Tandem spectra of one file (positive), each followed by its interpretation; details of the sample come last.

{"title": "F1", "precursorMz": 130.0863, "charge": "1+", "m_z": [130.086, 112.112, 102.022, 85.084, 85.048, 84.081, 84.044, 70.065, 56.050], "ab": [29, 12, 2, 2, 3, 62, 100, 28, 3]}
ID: The ion is C6H12NO2+. Confidence 1.00. RT = 15 s.
Peak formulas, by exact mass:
- 130.086 precursor
- 84.081 C5H10N+ (CH2O2 lost)
- 84.044 C4H6NO+ (C2H6O lost)
- 70.065 C4H8N+ (C2H4O2 lost)

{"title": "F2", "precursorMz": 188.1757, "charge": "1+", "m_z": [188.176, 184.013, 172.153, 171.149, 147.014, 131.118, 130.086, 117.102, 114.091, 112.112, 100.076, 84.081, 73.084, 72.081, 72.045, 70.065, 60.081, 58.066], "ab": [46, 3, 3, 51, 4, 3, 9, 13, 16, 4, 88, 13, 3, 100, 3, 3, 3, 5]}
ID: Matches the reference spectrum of N1-Acetylspermidine. Formula C9H21N3O, ion [M+H]+, structure CC(=O)NCCCNCCCCN. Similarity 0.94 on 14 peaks. RT = 15 s.
Peak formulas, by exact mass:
- 188.176 precursor
- 171.149 C9H19N2O+ (NH3 lost)
- 131.118 C6H15N2O+ (piece *CNCCCNC(C)=O)
- 117.102 C5H13N2O+ (piece *NCCCNC(C)=O)
- 114.091 C6H12NO+ (C3H10N2 lost)
- 112.112 C7H14N+ (C2H8N2O lost)
- 100.076 C5H10NO+ (piece *CCCNC(C)=O)
- 84.081 C5H10N+
- 72.081 C4H10N+ (piece *CCCCN)
- 72.045 C3H6NO+
- 70.065 C4H8N+
- 58.066 C3H8N+

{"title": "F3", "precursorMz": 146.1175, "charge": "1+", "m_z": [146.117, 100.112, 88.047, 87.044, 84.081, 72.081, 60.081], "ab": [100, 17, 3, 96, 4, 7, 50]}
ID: The ion is C7H16NO2+. Confidence 1.00. RT = 16 s.
Peak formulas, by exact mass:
- 146.117 precursor
- 100.112 C6H14N+ (CH2O2 lost)
- 87.044 C4H7O2+ (C3H9N lost)
- 72.081 C4H10N+ (C3H6O2 lost)
- 60.081 C3H10N+ (C4H6O2 lost)

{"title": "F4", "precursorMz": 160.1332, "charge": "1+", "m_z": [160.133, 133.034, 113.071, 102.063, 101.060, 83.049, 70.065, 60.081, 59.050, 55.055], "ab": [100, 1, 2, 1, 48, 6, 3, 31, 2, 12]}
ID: The ion is C8H18NO2+. Confidence 1.00. RT = 17 s.
Peak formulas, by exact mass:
- 160.133 precursor
- 101.060 C5H9O2+ (C3H9N lost)
- 83.049 C5H7O+ (C3H11NO lost)
- 70.065 C4H8N+ (C4H10O2 lost)
- 60.081 C3H10N+
- 55.055 C4H7+

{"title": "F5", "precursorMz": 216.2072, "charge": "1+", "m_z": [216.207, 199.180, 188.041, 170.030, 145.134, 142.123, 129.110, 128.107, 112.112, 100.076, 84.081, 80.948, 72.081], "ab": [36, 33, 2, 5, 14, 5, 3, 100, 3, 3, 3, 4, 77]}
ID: Likely formula C11H25N3O ([M+H]+, ion C11H26N3O+). Confidence 1.00. RT = 17 s.
Peak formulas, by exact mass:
- 216.207 precursor
- 199.180 C11H23N2O+ (NH3 lost)
- 145.134 C7H17N2O+ (C4H9N lost)
- 142.123 C8H16NO+ (C3H10N2 lost)
- 128.107 C7H14NO+ (C4H12N2 lost)
- 72.081 C4H10N+
Possible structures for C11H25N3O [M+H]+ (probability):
- 11% CCCC(=O)NCCCNCCCCN (in silico)
- 4% N-[3-(4-aminobutylamino)propyl]-2-methylpropanamide, CC(C)C(=O)NCCCNCCCCN (in silico)
- 85% not listed

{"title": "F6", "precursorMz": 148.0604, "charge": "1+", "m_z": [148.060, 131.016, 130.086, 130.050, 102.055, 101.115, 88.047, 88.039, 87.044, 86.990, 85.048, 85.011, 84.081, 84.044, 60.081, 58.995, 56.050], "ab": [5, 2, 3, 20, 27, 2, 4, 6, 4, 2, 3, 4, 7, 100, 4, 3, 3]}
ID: [M+H]+, C5H9NO4, NC(CCC(=O)O)C(=O)O, glutamic acid [level 2] Isomers are not excluded. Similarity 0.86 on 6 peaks. RT = 18 s.
Peak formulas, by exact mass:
- 148.060 precursor
- 130.050 C5H8NO3+ (H2O lost)
- 102.055 C4H8NO2+ (CH2O2 lost)
- 84.044 C4H6NO+ (CH2O2 + H2O lost)
- 56.050 C3H6N+ (C2H4O4 lost)

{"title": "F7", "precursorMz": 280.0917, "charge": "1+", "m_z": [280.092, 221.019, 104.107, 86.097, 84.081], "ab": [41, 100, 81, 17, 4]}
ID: Glycero-3-phosphocholine, C[N+](C)(C)CCOP(=O)([O-])OCC(O)CO; C8H20NO6P, [M+Na]+. No standard was run. Confidence 0.98. RT = 18 s.
Peak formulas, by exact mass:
- 280.092 precursor
- 221.019 C5H11NaO6P+ (piece *CCOP(=O)([O-])OCC(O)CO)
- 104.107 C5H14NO+ choline
- 86.097 C5H12N+
- 84.081 C5H10N+
Possible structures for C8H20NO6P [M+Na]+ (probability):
- 98% Glycero-3-phosphocholine, C[N+](C)(C)CCOP(=O)([O-])OCC(O)CO
- 2% not listed

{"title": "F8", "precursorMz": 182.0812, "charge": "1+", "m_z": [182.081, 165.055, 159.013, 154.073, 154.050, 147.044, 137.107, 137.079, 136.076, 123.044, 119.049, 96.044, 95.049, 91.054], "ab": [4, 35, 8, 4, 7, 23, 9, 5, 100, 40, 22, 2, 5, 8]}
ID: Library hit: Tyrosine; C9H11NO3; [M+H]+; NC(Cc1ccc(O)cc1)C(=O)O. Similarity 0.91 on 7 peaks. RT = 19 s.
Peak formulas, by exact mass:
- 182.081 precursor
- 165.055 C9H9O3+ (NH3 lost)
- 147.044 C9H7O2+ (H2O + NH3 lost)
- 136.076 C8H10NO+ (CH2O2 lost)
- 123.044 C7H7O2+ (C2H5NO lost)
- 119.049 C8H7O+ (CH5NO2 lost)
- 95.049 C6H7O+ (C3H5NO2 lost)
- 91.054 C7H7+ (C2H5NO3 lost)

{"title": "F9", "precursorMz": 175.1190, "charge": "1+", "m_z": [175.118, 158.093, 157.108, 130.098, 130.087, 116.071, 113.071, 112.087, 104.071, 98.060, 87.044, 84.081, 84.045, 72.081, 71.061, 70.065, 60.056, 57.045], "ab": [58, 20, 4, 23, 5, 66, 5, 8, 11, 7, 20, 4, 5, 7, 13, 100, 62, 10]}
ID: Formula C6H14N4O2, ion [M+H]+. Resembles Arginine (N=C(N)NCCCC(N)C(=O)O) but not peak for peak; possibly an isomer. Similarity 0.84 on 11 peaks. RT = 22 s.
Peak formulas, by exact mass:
- 175.118 precursor
- 158.093 C6H12N3O2+ (NH3 lost)
- 157.108 C6H13N4O+ (H2O lost)
- 130.098 C5H12N3O+ (CH3NO lost)
- 116.071 C5H10NO2+ (CH5N3 lost)
- 113.071 C5H9N2O+ (CH6N2O lost)
- 112.087 C5H10N3+ (CH5NO2 lost)
- 72.081 C4H10N+
- 70.065 C4H8N+

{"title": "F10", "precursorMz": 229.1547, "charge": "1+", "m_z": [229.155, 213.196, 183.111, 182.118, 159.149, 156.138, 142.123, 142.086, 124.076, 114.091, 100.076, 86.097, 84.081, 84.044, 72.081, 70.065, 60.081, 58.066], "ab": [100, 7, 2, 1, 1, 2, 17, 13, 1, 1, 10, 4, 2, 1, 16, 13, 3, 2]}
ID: The ion is C11H21N2O3+. Confidence 1.00. RT = 23 s.
Peak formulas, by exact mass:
- 229.155 precursor
- 182.118 C10H16NO2+ (CH5NO lost)
- 159.149 C8H19N2O+ (C3H2O2 lost)
- 156.138 C9H18NO+ (C2H3NO2 lost)
- 142.123 C8H16NO+ (C3H5NO2 lost)
- 142.086 C7H12NO2+ (C4H9NO lost)
- 124.076 C7H10NO+
- 114.091 C6H12NO+
- 100.076 C5H10NO+
- 86.097 C5H12N+
- 84.081 C5H10N+
- 84.044 C4H6NO+
- 72.081 C4H10N+
- 70.065 C4H8N+
- 60.081 C3H10N+
- 58.066 C3H8N+

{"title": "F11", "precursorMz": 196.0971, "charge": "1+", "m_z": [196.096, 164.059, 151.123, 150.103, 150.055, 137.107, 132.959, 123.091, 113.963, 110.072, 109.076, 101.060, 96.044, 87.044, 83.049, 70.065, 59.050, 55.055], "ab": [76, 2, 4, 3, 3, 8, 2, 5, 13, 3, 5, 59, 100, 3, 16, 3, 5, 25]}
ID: The ion is C10H14NO3+. Confidence 0.99. RT = 24 s.
Peak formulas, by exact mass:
- 196.096 precursor
- 101.060 C5H9O2+ (C5H5NO lost)
- 96.044 C5H6NO+
- 83.049 C5H7O+
- 59.050 C3H7O+
- 55.055 C4H7+
Possible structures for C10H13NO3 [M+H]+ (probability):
- 7% 5-(4-oxo-1-pyridinyl)pentanoic acid, O=C(O)CCCCn1ccc(=O)cc1
- 3% O=C([O-])CCCC[n+]1cccc(O)c1 (in silico)
- 90% not listed

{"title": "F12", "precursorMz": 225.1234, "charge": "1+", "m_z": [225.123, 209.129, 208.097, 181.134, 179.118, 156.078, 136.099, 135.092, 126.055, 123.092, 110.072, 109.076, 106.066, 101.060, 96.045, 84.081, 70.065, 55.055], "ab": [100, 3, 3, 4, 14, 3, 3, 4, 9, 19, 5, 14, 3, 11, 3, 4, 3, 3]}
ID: The ion is C11H17N2O3+. Confidence 0.99. RT = 24 s.
Peak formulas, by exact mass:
- 225.123 precursor
- 208.097 C11H14NO3+ (NH3 lost)
- 181.134 C10H17N2O+ (CO2 lost)
- 179.118 C10H15N2O+ (CH2O2 lost)
- 136.099 C8H12N2+•
- 135.092 C8H11N2+ (C3H6O3 lost)
- 126.055 C6H8NO2+ (C5H9NO lost)
- 123.092 C7H11N2+
- 109.076 C6H9N2+
- 106.066 C7H8N+
- 101.060 C5H9O2+
- 96.045 C5H6NO+
- 84.081 C5H10N+
- 70.065 C4H8N+
- 55.055 C4H7+

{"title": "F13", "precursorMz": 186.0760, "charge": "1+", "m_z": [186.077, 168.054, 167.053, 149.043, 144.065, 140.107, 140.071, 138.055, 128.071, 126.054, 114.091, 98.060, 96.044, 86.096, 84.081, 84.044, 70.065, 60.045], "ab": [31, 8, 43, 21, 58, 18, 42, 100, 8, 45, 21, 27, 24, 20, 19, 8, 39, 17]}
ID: The ion is C8H12NO4+. Confidence 1.00. RT = 24 s.
Peak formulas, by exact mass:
- 186.077 precursor
- 144.065 C6H10NO3+ (C2H2O lost)
- 140.071 C7H10NO2+ (CH2O2 lost)
- 138.055 C7H8NO2+ (CH4O2 lost)
- 128.071 C6H10NO2+ (C2H2O2 lost)
- 126.054 C6H8NO2+ (C2H4O2 lost)
- 114.091 C6H12NO+ (C2O3 lost)
- 98.060 C5H8NO+ (C3H4O3 lost)
- 96.044 C5H6NO+ (C3H6O3 lost)
- 86.096 C5H12N+ (C3O4 lost)
- 84.081 C5H10N+
- 84.044 C4H6NO+
- 70.065 C4H8N+
- 60.045 C2H6NO+
Possible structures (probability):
- 27% N-acetylglucosamine, CC(=O)NC1C(O)OC(CO)C(O)C1O as [M+H-2H2O]+
- 7% CC(=O)NC1=CC(O)C(CO)OC1O as [M+H-H2O]+
- 6% CC(=O)NC1C2OCC(O2)C(O)C1O as [M+H-H2O]+
- 5% N-Acetyl-D-Mannosamine, CC(=O)NC(C=O)C(O)C(O)C(O)CO as [M+H-2H2O]+
- 3% CC(=O)NC1C(O)OC2COC1C2O as [M+H-H2O]+
- 52% not listed

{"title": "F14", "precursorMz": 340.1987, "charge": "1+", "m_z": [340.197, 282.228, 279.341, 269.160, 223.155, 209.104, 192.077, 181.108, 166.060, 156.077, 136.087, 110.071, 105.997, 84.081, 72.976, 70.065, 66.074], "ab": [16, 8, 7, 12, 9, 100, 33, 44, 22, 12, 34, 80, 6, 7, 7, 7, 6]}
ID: Likely formula C15H25N5O4 ([M+H]+, ion C15H26N5O4+). Confidence 0.98. RT = 25 s.
Peak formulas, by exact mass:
- 340.197 precursor
- 269.160 C12H21N4O3+ (C3H5NO lost)
- 223.155 C11H19N4O+
- 209.104 C9H13N4O2+
- 192.077 C9H10N3O2+
- 181.108 C8H13N4O+
- 156.077 C6H10N3O2+
- 136.087 C7H10N3+
- 110.071 C5H8N3+
- 84.081 C5H10N+
- 70.065 C4H8N+
Possible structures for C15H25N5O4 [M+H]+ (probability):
- 14% CCC(C)C(NC(=O)C(Cc1cnc[nH]1)NC(=O)C(C)N)C(=O)O
- 13% CC(C)CC(NC(=O)C(Cc1cnc[nH]1)NC(=O)C(C)N)C(=O)O
- 73% not listed

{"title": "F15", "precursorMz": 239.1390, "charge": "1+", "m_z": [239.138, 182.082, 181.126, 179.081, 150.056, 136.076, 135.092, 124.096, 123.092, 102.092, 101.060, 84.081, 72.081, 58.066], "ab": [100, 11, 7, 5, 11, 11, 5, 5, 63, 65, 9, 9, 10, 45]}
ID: The ion is C12H19N2O3+. Confidence 0.98. RT = 27 s.
Peak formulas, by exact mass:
- 239.138 precursor
- 182.082 C9H12NO3+ (C3H7N lost)
- 179.081 C9H11N2O2+ (C3H8O lost)
- 150.056 C8H8NO2+ (C4H11NO lost)
- 136.076 C8H10NO+
- 135.092 C8H11N2+
- 123.092 C7H11N2+
- 102.092 C5H12NO+
- 101.060 C5H9O2+
- 84.081 C5H10N+
- 72.081 C4H10N+
- 58.066 C3H8N+

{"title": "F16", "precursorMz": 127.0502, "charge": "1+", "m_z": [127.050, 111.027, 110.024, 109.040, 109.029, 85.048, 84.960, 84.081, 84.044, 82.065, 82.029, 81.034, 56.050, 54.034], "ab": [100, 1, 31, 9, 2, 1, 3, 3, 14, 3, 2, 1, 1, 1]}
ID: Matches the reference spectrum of Thymine. Formula C5H6N2O2, ion [M+H]+, structure Cc1cnc(O)nc1O. Isomers are not excluded. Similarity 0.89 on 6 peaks. RT = 30 s.
Peak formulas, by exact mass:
- 127.050 precursor
- 110.024 C5H4NO2+ (NH3 lost)
- 109.040 C5H5N2O+ (H2O lost)
- 84.044 C4H6NO+ (HNCO lost)
- 82.029 C4H4NO+ (CH3NO lost)
- 56.050 C3H6N+ (C2HNO2 lost)
- 54.034 C3H4N+ (C2H3NO2 lost)

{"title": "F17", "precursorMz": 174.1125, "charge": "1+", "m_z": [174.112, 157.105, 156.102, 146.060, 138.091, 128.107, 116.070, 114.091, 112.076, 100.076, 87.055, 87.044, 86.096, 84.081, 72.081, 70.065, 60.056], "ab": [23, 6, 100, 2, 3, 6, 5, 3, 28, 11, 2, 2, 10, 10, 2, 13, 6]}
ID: Likely formula C8H15NO3 ([M+H]+, ion C8H16NO3+). Confidence 0.97. RT = 30 s.
Peak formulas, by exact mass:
- 174.112 precursor
- 156.102 C8H14NO2+ (H2O lost)
- 128.107 C7H14NO+ (CH2O2 lost)
- 116.070 C5H10NO2+ (C3H6O lost)
- 112.076 C6H10NO+ (C2H6O2 lost)
- 100.076 C5H10NO+ (C3H6O2 lost)
- 86.096 C5H12N+ (C3H4O3 lost)
- 84.081 C5H10N+ (C3H6O3 lost)
- 70.065 C4H8N+

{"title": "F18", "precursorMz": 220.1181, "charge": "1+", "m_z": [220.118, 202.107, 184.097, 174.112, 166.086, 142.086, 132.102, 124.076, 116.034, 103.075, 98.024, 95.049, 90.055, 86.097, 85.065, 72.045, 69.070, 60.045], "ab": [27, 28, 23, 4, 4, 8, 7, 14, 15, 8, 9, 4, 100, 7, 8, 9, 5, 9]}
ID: Neutral formula C9H17NO5 ([M+H]+); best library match pantothenic acid, SMILES CC(C)(CO)C(O)C(=O)NCCC(=O)O. Regioisomers cannot be ruled out by MS2. RT = 32 s.
Peak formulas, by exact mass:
- 220.118 precursor
- 202.107 C9H16NO4+ (H2O lost)
- 184.097 C9H14NO3+ (2 H2O lost)
- 174.112 C8H16NO3+ (CH2O2 lost)
- 166.086 C9H12NO2+ (3 H2O lost)
- 142.086 C7H12NO2+ (C2H6O3 lost)
- 124.076 C7H10NO+ (C2H8O4 lost)
- 116.034 C4H6NO3+ (piece *C(=O)NCCC(=O)O)
- 103.075 C5H11O2+ (piece *C(O)C(C)(C)CO)
- 98.024 C4H4NO2+
- 95.049 C6H7O+
- 90.055 C3H8NO2+
- 86.097 C5H12N+
- 85.065 C5H9O+
- 72.045 C3H6NO+
- 69.070 C5H9+

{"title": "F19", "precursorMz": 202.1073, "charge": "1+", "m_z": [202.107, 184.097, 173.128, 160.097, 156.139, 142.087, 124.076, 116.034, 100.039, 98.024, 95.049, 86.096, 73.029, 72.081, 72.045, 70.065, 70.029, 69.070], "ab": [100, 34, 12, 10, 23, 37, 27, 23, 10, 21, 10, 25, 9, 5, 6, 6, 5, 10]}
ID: The ion is C9H16NO4+. Confidence 1.00. RT = 33 s.
Peak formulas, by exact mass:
- 202.107 precursor
- 184.097 C9H14NO3+ (H2O lost)
- 160.097 C7H14NO3+ (C2H2O lost)
- 142.087 C7H12NO2+ (C2H4O2 lost)
- 124.076 C7H10NO+ (C2H6O3 lost)
- 116.034 C4H6NO3+ (C5H10O lost)
- 100.039 C4H6NO2+
- 98.024 C4H4NO2+
- 95.049 C6H7O+
- 86.096 C5H12N+
- 73.029 C3H5O2+
- 72.081 C4H10N+
- 72.045 C3H6NO+
- 70.065 C4H8N+
- 70.029 C3H4NO+
- 69.070 C5H9+

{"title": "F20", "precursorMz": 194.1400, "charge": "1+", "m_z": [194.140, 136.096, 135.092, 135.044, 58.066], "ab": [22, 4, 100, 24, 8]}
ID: Likely formula C9H15N5 ([M+H]+, ion C9H16N5+). Confidence 0.92. RT = 33 s.
Peak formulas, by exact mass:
- 194.140 precursor
- 135.092 C8H11N2+ (CH5N3 lost)
- 58.066 C3H8N+

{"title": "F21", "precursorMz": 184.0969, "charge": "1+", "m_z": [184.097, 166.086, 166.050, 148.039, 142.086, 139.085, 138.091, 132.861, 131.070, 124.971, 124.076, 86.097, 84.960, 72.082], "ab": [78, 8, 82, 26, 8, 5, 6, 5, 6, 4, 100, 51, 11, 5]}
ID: The ion is C9H14NO3+. Confidence 1.00. RT = 34 s.
Peak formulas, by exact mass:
- 184.097 precursor
- 166.086 C9H12NO2+ (H2O lost)
- 142.086 C7H12NO2+ (C2H2O lost)
- 138.091 C8H12NO+ (CH2O2 lost)
- 131.070 C6H11O3+ (C3H3N lost)
- 124.076 C7H10NO+ (C2H4O2 lost)
- 86.097 C5H12N+ (C4H2O3 lost)
- 72.082 C4H10N+
Possible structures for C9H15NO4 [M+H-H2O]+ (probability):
- 12% CC(=CC(=O)NCCC(=O)O)CCO (in silico)
- 88% not listed

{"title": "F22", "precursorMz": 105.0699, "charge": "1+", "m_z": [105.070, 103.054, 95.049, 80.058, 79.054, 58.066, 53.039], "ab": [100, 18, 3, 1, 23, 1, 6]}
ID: The ion is C8H9+. Confidence 1.00. RT = 37 s.
Peak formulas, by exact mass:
- 105.070 precursor
- 79.054 C6H7+ (C2H2 lost)
- 53.039 C4H5+ (C4H4 lost)

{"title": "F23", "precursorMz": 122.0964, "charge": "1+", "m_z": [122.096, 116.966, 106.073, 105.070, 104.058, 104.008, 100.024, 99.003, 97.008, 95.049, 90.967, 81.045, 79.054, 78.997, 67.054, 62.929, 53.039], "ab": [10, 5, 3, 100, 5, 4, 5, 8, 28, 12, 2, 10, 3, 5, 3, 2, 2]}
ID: The ion is C8H12N+. Confidence 1.00. RT = 39 s.
Peak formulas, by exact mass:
- 122.096 precursor
- 105.070 C8H9+ (NH3 lost)

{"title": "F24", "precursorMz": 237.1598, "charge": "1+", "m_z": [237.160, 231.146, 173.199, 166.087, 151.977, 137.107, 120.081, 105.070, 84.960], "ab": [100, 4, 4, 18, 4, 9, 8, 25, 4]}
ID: The ion is C13H21N2O2+. Confidence 0.96. RT = 54 s.
Peak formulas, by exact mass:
- 237.160 precursor
- 166.087 C9H12NO2+ (C4H9N lost)
- 137.107 C8H13N2+
- 120.081 C8H10N+
- 105.070 C8H9+

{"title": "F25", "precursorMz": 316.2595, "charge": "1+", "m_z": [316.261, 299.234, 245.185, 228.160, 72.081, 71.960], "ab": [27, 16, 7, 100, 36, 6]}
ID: Likely formula C16H33N3O3 ([M+H]+, ion C16H34N3O3+). Confidence 0.96. RT = 56 s.
Peak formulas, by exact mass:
- 316.261 precursor
- 299.234 C16H31N2O3+ (NH3 lost)
- 245.185 C12H25N2O3+ (C4H9N lost)
- 228.160 C12H22NO3+ (C4H12N2 lost)
- 72.081 C4H10N+
Possible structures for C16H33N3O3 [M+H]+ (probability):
- 14% NCCCCNCCCNC(=O)CCCCCCCC(=O)O (in silico)
- 6% NCCCNCCCCNC(=O)CCCCCCCC(=O)O (in silico)
- 80% not listed

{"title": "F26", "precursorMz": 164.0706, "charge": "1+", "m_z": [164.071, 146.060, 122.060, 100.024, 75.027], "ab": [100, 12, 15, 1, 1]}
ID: Likely formula C9H9NO2 ([M+H]+, ion C9H10NO2+). Confidence 0.91. RT = 73 s.
Peak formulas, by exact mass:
- 164.071 precursor
- 146.060 C9H8NO+ (H2O lost)
- 122.060 C7H8NO+ (C2H2O lost)
Possible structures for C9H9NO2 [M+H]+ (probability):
- 23% 5-acetyl-2-ethenyl-1H-pyridin-4-one, C=Cc1cc(=O)c(C(C)=O)c[nH]1
- 9% 1,3,4,4a-tetrahydroquinoline-2,5-dione, O=C1CCC2C(=O)C=CC=C2N1
- 9% 7-Hydroxy-3,4-dihydrocarbostyril, O=C1CCc2ccc(O)cc2N1
- 8% O=C1CCc2cc(O)ccc2N1
- 4% o-nitrosopropiophenone, CCC(=O)c1ccccc1N=O
- 47% not listed

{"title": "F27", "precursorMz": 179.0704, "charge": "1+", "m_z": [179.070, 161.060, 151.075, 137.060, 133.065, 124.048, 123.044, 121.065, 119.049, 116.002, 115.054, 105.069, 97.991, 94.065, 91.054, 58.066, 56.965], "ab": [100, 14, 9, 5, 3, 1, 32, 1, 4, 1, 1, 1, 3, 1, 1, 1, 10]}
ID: Likely formula C10H10O3 ([M+H]+, ion C10H11O3+). Confidence 0.93. RT = 131 s.
Peak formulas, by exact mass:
- 179.070 precursor
- 161.060 C10H9O2+ (H2O lost)
- 151.075 C9H11O2+ (CO lost)
- 137.060 C8H9O2+ (C2H2O lost)
- 133.065 C9H9O+ (CH2O2 lost)
- 123.044 C7H7O2+ (C3H4O lost)
- 119.049 C8H7O+ (C2H4O2 lost)
Possible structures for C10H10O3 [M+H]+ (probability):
- 17% 5,6-dihydroxy-2-methyl-2,3-dihydroinden-1-one, CC1Cc2cc(O)c(O)cc2C1=O
- 4% 3-(3,4-dihydroxyphenyl)-2-methylprop-2-enal, CC(C=O)=Cc1ccc(O)c(O)c1
- 3% 6,7-dihydroxy-3,4-dihydro-2H-naphthalen-1-one, O=C1CCCc2cc(O)c(O)cc21
- 76% not listed

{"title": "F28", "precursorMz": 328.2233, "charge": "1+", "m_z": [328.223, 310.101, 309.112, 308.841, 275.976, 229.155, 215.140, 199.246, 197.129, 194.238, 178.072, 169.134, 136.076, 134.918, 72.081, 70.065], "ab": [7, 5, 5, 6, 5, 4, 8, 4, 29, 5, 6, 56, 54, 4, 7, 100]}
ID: Likely formula C16H29N3O4 ([M+H]+, ion C16H30N3O4+). Confidence 0.98. RT = 142 s.
Peak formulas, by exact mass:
- 328.223 precursor
- 229.155 C11H21N2O3+ (C5H9NO lost)
- 215.140 C10H19N2O3+
- 197.129 C10H17N2O2+
- 169.134 C9H17N2O+
- 136.076 C8H10NO+
- 72.081 C4H10N+
- 70.065 C4H8N+
Possible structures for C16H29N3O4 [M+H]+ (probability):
- 8% Pro-Val-Ile, CCC(C)C(NC(=O)C(NC(=O)C1CCCN1)C(C)C)C(=O)O
- 5% Diprotin B, CC(C)CC(NC(=O)C1CCCN1C(=O)C(N)C(C)C)C(=O)O
- 87% not listed

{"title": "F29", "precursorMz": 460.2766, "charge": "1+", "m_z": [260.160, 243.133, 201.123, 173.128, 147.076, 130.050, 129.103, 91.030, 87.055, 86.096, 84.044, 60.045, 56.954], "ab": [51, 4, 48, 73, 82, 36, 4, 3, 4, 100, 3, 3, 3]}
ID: Likely formula C20H37N5O7 ([M+H]+, ion C20H38N5O7+). Confidence 1.00. RT = 145 s.
Peak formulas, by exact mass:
- 260.160 C11H22N3O4+
- 201.123 C9H17N2O3+
- 173.128 C8H17N2O2+
- 147.076 C5H11N2O3+
- 130.050 C5H8NO3+
- 87.055 C3H7N2O+
- 86.096 C5H12N+

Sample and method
Species: Rattus norvegicus
MS platform: Q Exactive
Sample: extract: 50% MeOH; material: cecum; setting: site MI; method: C18 reverse phase, positive mode, Q Exactive
Dataset: CMI - SEED - Cecum Metabolomics
